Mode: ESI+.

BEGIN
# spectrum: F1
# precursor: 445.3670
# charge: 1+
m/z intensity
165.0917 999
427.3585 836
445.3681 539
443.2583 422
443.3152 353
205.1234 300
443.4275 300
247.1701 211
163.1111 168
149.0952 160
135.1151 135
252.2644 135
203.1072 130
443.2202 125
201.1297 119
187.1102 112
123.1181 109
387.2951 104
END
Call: Composition C29H49O3+; not identified further. Class: Prenol lipids. Confidence 0.96. Retention 623 s.
Peaks:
- m/z 149.0952 C10H13O+
- m/z 163.1111 C11H15O+
- m/z 165.0917 C10H13O2+
- m/z 203.1072 C13H15O2+
- m/z 247.1701 C16H23O2+ loss of C13H26O
- m/z 427.3585 C29H47O2+ loss of H2O
- m/z 445.3681 C29H49O3+ (precursor)

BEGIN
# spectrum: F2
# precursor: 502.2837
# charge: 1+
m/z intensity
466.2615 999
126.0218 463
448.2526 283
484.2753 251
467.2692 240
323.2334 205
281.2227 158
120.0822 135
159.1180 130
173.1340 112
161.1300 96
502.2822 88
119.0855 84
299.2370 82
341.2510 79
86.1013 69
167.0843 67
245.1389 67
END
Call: Ion C25H44NO7S+, likely [M+H]+ of C25H43NO7S; structure open. Class: Steroids and steroid derivatives. Confidence 0.94. Retention 212 s.
Peaks:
- m/z 119.0855 C9H11+
- m/z 126.0218 C2H8NO3S+
- m/z 245.1389 C12H21O5+
- m/z 299.2370 C21H31O+
- m/z 341.2510 C20H37O2S+ loss of C5H7NO5
- m/z 448.2526 C25H38NO4S+ loss of 3 H2O
- m/z 466.2615 C25H40NO5S+ loss of 2 H2O
- m/z 467.2692 C25H41NO5S+•
- m/z 502.2822 C25H44NO7S+ (precursor)
Candidates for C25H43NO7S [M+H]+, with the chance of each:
- CC(CC(=O)NCCS(=O)(=O)O)C1CCC2C3C(O)C(O)C4CC(O)CCC4(C)C3CCC12C (in silico) (0.14)
- CC(CC(=O)NCCS(=O)(=O)O)C1CCC2C3C(O)CC4CC(O)CCC4(C)C3CC(O)C12C (0.06)
- something else (0.80)

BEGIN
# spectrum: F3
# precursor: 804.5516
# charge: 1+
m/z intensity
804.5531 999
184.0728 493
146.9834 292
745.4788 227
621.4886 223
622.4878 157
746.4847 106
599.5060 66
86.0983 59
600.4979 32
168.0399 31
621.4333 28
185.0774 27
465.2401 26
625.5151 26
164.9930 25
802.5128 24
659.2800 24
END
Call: Composition C44H80NNaO8P+; not identified further. Class: Glycerophospholipids. Confidence 0.98. Retention 623 s.
Peaks:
- m/z 146.9834 C4H4O4P+
- m/z 164.9930 C2H7NaO5P+
- m/z 465.2401 C25H38O6P+
- m/z 621.4886 C41H65O4+ loss of C3H15NNaO4P
- m/z 745.4788 C41H71NaO8P+ loss of C3H9N
- m/z 804.5531 C44H80NNaO8P+ (precursor)

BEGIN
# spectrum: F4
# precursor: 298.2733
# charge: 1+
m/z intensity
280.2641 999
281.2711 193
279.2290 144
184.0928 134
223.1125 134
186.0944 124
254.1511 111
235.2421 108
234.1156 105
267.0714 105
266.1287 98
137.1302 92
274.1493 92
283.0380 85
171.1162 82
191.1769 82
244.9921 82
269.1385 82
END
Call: Composition C18H36NO2+; not identified further. Confidence 0.99. Retention 389 s.
Peaks:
- m/z 235.2421 C17H31+ loss of CH5NO2
- m/z 280.2641 C18H34NO+ loss of H2O

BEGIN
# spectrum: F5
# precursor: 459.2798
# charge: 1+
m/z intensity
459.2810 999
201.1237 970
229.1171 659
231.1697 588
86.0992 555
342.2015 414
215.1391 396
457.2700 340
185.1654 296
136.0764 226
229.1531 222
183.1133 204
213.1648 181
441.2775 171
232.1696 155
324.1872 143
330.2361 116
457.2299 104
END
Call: Ion C21H39N4O7+, likely [M+H]+ of C21H38N4O7; structure open. Confidence 0.96. Retention 163 s.
Peaks:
- m/z 136.0764 C8H10NO+
- m/z 183.1133 C9H15N2O2+
- m/z 185.1654 C10H21N2O+
- m/z 201.1237 C9H17N2O3+
- m/z 215.1391 C10H19N2O3+
- m/z 229.1171 C10H17N2O4+
- m/z 231.1697 C11H23N2O3+
- m/z 232.1696 C15H22NO+
- m/z 342.2015 C16H28N3O5+ loss of C5H11NO2
- m/z 459.2810 C21H39N4O7+ (precursor)

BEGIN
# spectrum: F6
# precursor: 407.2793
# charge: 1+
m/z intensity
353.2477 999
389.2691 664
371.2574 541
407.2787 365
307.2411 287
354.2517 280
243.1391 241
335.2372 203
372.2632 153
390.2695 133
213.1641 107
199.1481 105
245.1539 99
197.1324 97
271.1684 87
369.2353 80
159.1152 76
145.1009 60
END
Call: Level 3: C24H38O5 | [M+H]+ | 3-alpha-7-beta-12-keto or isomer | CC(CCC(=O)O)C1CCC2C3C(O)CC4CC(O)CCC4(C)C3CC(=O)C12C. (Steroids and steroid derivatives). Retention 318 s.
Peaks:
- m/z 145.1009 C11H13+
- m/z 197.1324 C15H17+
- m/z 199.1481 C15H19+
- m/z 213.1641 C16H21+ loss of C8H18O5
- m/z 245.1539 C16H21O2+ loss of C8H18O3
- m/z 307.2411 C23H31+ loss of CH8O5
- m/z 335.2372 C24H31O+ loss of H8O4
- m/z 353.2477 C24H33O2+ loss of 3 H2O
- m/z 371.2574 C24H35O3+ loss of 2 H2O
- m/z 389.2691 C24H37O4+ loss of H2O
- m/z 407.2787 C24H39O5+ (precursor)

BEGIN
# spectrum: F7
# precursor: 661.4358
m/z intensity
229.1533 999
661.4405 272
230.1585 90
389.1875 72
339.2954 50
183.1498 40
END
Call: Not annotated. Retention 484 s.

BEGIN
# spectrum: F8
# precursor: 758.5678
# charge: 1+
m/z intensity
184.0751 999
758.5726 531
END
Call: Lipid PC 34:2 (C42H80NO8P, [M+H]+); chains and positions are not fixed. Confidence 1.00. Retention 788 s.
Peaks:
- m/z 184.0751 C12H10NO+
- m/z 758.5726 C42H81NO8P+ (precursor)

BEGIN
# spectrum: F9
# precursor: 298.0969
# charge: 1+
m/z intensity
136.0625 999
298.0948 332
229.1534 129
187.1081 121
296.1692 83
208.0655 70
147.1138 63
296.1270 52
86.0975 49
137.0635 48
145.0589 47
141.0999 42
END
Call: Ion C11H16N5O3S+, likely [M+H]+ of C11H15N5O3S; structure open. Confidence 0.90. Retention 123 s.
Peaks:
- m/z 136.0625 C5H6N5+ loss of C6H10O3S
- m/z 208.0655 C8H10N5S+ loss of C3H6O3
- m/z 298.0948 C11H16N5O3S+ (precursor)
Candidates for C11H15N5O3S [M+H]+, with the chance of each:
- 5'-methylthioadenosine, CSCC1OC(n2cnc3c(N)ncnc32)C(O)C1O (0.10)
- COC1C(S)C(CO)OC1n1cnc2c(N)ncnc21 (0.05)
- 2-(6-aminopurin-9-yl)-5-(2-sulfanylethyl)oxolane-3,4-diol, Nc1ncnc2c1ncn2C1OC(CCS)C(O)C1O (0.03)
- something else (0.82)

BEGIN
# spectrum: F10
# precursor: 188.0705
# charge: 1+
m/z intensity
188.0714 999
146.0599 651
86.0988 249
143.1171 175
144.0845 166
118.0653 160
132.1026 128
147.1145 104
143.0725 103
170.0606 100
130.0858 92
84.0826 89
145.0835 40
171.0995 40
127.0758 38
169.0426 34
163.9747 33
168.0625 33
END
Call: Composition C11H10NO2+; not identified further. Confidence 0.99. Retention 108 s.
Peaks:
- m/z 118.0653 C8H8N+ loss of C3H2O2
- m/z 143.0725 C10H9N+•
- m/z 146.0599 C9H8NO+ loss of C2H2O
- m/z 170.0606 C11H8NO+ loss of H2O
- m/z 188.0714 C11H10NO2+ (precursor)

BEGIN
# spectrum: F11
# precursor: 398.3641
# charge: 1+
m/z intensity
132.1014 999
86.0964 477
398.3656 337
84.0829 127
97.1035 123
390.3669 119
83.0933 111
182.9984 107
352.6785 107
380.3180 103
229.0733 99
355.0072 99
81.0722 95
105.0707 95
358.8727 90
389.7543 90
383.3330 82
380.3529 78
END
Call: Ion C24H48NO3+, likely [M+H]+ of C24H47NO3; structure open. Class: Carboxylic acids and derivatives. Confidence 0.94. Retention 672 s.
Peaks:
- m/z 86.0964 C5H12N+
- m/z 105.0707 C8H9+
- m/z 132.1014 C6H14NO2+
- m/z 380.3529 C24H46NO2+ loss of H2O
- m/z 398.3656 C24H48NO3+ (precursor)
Candidates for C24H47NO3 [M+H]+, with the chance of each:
- 4-methyl-2-(octadecanoylamino)pentanoic acid, CCCCCCCCCCCCCCCCCC(=O)NC(CC(C)C)C(=O)O (0.36)
- 2-(octadecanoylamino)hexanoic acid, CCCCCCCCCCCCCCCCCC(=O)NC(CCCC)C(=O)O (0.05)
- something else (0.59)

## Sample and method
Source: Mus musculus
MS platform: maXis
Sample: strain: C57Bl/6; antibiotics: none; extract: ethanol-water (9:1); time: 11 months; method: reverse phase C18, ESI positive, maXis Impact HD; health: Colon, NASH, obese, CD8KO; treatment: high-fat diet; material: feces; genotype: Cd8a knockout
Study: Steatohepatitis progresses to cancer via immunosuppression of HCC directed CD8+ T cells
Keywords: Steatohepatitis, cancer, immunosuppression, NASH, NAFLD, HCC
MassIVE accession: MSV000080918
